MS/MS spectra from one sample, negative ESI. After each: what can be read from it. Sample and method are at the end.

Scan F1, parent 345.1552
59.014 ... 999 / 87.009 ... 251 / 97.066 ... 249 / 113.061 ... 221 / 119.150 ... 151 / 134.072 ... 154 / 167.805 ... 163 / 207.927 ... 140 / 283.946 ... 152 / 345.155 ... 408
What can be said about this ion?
Ion formula C16H25O8-; adduct and structure open. Estimated probability 0.97. RT = 2.1 min CE 30.
Peak formulas, by exact mass: 345.155 precursor | 113.061 C6H9O2- | 97.066 C6H9O- | 87.009 C3H3O3- | 59.014 C2H3O2-

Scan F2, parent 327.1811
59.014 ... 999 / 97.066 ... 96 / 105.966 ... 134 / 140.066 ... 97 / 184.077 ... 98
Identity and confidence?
Ion formula C17H27O6-; adduct and structure open. Estimated probability 0.91. RT = 2.1 min CE 30.
Peak formulas, by exact mass: 97.066 C6H9O- | 59.014 C2H3O2-

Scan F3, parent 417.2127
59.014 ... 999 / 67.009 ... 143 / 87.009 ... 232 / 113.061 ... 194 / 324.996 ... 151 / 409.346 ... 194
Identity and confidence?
Ion formula C20H33O9-; adduct and structure open. Estimated probability 0.97. RT = 2.1 min CE 30.
Peak formulas, by exact mass: 113.061 C6H9O2- | 87.009 C3H3O3- | 59.014 C2H3O2-

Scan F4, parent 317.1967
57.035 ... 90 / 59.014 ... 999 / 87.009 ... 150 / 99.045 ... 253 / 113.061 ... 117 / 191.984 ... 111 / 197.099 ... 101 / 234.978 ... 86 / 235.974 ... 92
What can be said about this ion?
Ion formula C16H29O6-; adduct and structure open. Estimated probability 0.98. RT = 2.1 min CE 30.
Peak formulas, by exact mass: 113.061 C6H9O2- | 99.045 C5H7O2- | 87.009 C3H3O3- | 59.014 C2H3O2- | 57.035 C3H5O-

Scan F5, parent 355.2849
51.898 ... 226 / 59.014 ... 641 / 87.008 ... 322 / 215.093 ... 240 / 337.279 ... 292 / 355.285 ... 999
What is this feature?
Ion formula C21H39O4-; adduct and structure open. Estimated probability 0.99. RT = 2.1 min CE 30.
Peak formulas, by exact mass: 355.285 precursor | 87.008 C3H3O3- | 59.014 C2H3O2-

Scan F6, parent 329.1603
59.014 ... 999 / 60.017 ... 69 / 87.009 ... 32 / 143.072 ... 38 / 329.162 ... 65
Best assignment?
Ion formula C16H25O7-; adduct and structure open. This ion alone may not settle the call. Estimated probability 0.93. RT = 2.2 min CE 30.
Peak formulas, by exact mass: 329.162 precursor | 59.014 C2H3O2-

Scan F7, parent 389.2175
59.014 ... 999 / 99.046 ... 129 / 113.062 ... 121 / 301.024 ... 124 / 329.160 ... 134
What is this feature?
Ion formula C19H33O8-; adduct and structure open. Estimated probability 0.91. RT = 2.2 min CE 30.
Peak formulas, by exact mass: 329.160 C16H25O7- loss of C3H8O | 113.062 C6H9O2- | 59.014 C2H3O2-

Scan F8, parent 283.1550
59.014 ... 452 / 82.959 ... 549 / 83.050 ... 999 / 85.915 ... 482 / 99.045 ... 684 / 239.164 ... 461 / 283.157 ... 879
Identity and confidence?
Ion formula C15H23O5-; adduct and structure open. Estimated probability 0.91. RT = 2.2 min CE 30.
Peak formulas, by exact mass: 283.157 precursor | 99.045 C5H7O2- loss of C10H16O3 | 83.050 C5H7O- | 59.014 C2H3O2-

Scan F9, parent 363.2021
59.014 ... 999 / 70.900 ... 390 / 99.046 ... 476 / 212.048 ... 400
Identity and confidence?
Ion formula C17H31O8-; adduct and structure open. Estimated probability 0.97. RT = 2.2 min CE 30.
Peak formulas, by exact mass: 99.046 C5H7O2- | 59.014 C2H3O2-

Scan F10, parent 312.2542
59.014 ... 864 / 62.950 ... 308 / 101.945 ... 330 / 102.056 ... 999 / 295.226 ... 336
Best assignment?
Ion formula C18H34NO3-; adduct and structure open. Estimated probability 0.96. RT = 2.2 min CE 30.
Peak formulas, by exact mass: 102.056 C4H8NO2- | 59.014 C2H3O2-
Possible structures for C18H35NO3 [M-H]- (probability): 28% GABA-C14:0, CCCCCCCCCCCCCC(=O)NCCCC(=O)O | 12% 3-[methyl(tetradecanoyl)amino]propanoic acid, CCCCCCCCCCCCCC(=O)N(C)CCC(=O)O | 60% something else

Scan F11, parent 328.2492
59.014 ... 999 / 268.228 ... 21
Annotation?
Ion formula C18H34NO4-; adduct and structure open. Estimated probability 0.99. RT = 2.2 min CE 30.
Peak formulas, by exact mass: 59.014 C2H3O2-

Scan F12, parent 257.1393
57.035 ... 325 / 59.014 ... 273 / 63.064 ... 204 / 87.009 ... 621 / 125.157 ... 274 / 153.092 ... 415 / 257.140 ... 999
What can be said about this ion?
Ion formula C13H21O5-; adduct and structure open. Estimated probability 0.99. RT = 2.2 min CE 30.
Peak formulas, by exact mass: 257.140 precursor | 153.092 C9H13O2- loss of C4H8O3 | 87.009 C3H3O3- loss of C10H18O2 | 59.014 C2H3O2- loss of C11H18O3 | 57.035 C3H5O-

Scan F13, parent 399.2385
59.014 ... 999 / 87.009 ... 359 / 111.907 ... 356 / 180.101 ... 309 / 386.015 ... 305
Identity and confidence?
Ion formula C21H35O7-; adduct and structure open. Estimated probability 0.95. RT = 2.3 min CE 30.
Peak formulas, by exact mass: 87.009 C3H3O3- | 59.014 C2H3O2-

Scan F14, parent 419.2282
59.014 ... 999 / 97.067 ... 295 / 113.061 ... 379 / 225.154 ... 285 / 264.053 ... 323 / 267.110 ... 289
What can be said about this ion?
Ion formula C20H35O9-; adduct and structure open. Estimated probability 0.94. RT = 2.3 min CE 30.
Peak formulas, by exact mass: 113.061 C6H9O2- | 97.067 C6H9O- | 59.014 C2H3O2-

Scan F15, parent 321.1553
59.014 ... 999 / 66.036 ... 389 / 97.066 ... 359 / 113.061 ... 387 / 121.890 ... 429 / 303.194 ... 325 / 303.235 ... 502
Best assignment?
Ion formula C14H25O8-; adduct and structure open. Estimated probability 0.92. RT = 2.4 min CE 30.
Peak formulas, by exact mass: 113.061 C6H9O2- | 97.066 C6H9O- | 59.014 C2H3O2-

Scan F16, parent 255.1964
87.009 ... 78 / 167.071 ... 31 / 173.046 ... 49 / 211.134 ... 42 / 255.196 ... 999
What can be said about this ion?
Ion formula C15H27O3-; adduct and structure open. Estimated probability 0.96. RT = 2.5 min CE 30.
Peak formulas, by exact mass: 255.196 precursor | 211.134 C12H19O3- loss of C3H8 | 87.009 C3H3O3- loss of C12H24

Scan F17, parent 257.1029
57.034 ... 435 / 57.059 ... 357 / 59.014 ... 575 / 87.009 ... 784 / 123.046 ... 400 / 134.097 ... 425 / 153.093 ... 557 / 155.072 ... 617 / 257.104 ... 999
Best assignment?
Ion formula C12H17O6-; adduct and structure open. Estimated probability 0.99. RT = 2.5 min CE 30.
Peak formulas, by exact mass: 257.104 precursor | 155.072 C8H11O3- loss of C4H6O3 | 153.093 C9H13O2- loss of C3H4O4 | 123.046 C7H7O2- loss of C5H10O4 | 87.009 C3H3O3- loss of C9H14O3 | 59.014 C2H3O2- loss of C10H14O4 | 57.034 C3H5O-

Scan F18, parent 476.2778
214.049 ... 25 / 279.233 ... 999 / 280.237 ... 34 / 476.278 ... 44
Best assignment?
lysophosphatidylethanolamine; LPE 18:2; C23H44NO7P; [M-H]-. RT = 2.5 min CE 30.
Peak formulas, by exact mass: 476.278 precursor | 279.233 C18H31O2- loss of C5H12NO5P

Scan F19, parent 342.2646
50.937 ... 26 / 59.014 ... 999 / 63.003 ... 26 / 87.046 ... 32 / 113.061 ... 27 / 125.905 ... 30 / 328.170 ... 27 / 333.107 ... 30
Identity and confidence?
Ion formula C19H36NO4-; adduct and structure open. Estimated probability 0.94. RT = 2.5 min CE 30.
Peak formulas, by exact mass: 59.014 C2H3O2-

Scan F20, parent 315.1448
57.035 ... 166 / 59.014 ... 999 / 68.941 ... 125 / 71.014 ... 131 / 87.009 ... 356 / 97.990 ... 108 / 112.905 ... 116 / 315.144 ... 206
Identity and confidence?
Ion formula probably C15H23O7-. Estimated probability 0.79. RT = 2.5 min CE 30.
Peak formulas, by exact mass: 315.144 precursor | 87.009 C3H3O3- | 71.014 C3H3O2- | 59.014 C2H3O2- | 57.035 C3H5O-

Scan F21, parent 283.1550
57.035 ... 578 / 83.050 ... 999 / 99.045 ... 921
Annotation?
Ion formula C15H23O5-; adduct and structure open. Estimated probability 0.94. RT = 2.6 min CE 30.
Peak formulas, by exact mass: 99.045 C5H7O2- loss of C10H16O3 | 83.050 C5H7O- | 57.035 C3H5O-

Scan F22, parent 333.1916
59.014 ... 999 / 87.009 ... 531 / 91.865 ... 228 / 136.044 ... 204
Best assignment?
Ion formula C16H29O7-; adduct and structure open. Estimated probability 0.90. RT = 2.6 min CE 30.
Peak formulas, by exact mass: 87.009 C3H3O3- | 59.014 C2H3O2-

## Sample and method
Species: Caenorhabditis elegans
Instrument: Thermo Orbitrap ID-X Tribrid
Study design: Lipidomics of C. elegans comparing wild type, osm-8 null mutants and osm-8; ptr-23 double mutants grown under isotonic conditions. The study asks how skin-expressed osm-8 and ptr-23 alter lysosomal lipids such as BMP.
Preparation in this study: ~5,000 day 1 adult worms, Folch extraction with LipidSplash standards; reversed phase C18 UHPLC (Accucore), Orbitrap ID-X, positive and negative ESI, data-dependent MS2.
Sample metadata: medium: NGM plates with OP50, 51 mM NaCl; genotype: wild type; time: day 1 adult; method: negative mode lipidomics, C18; material: whole worms (day 1 adults)
Study: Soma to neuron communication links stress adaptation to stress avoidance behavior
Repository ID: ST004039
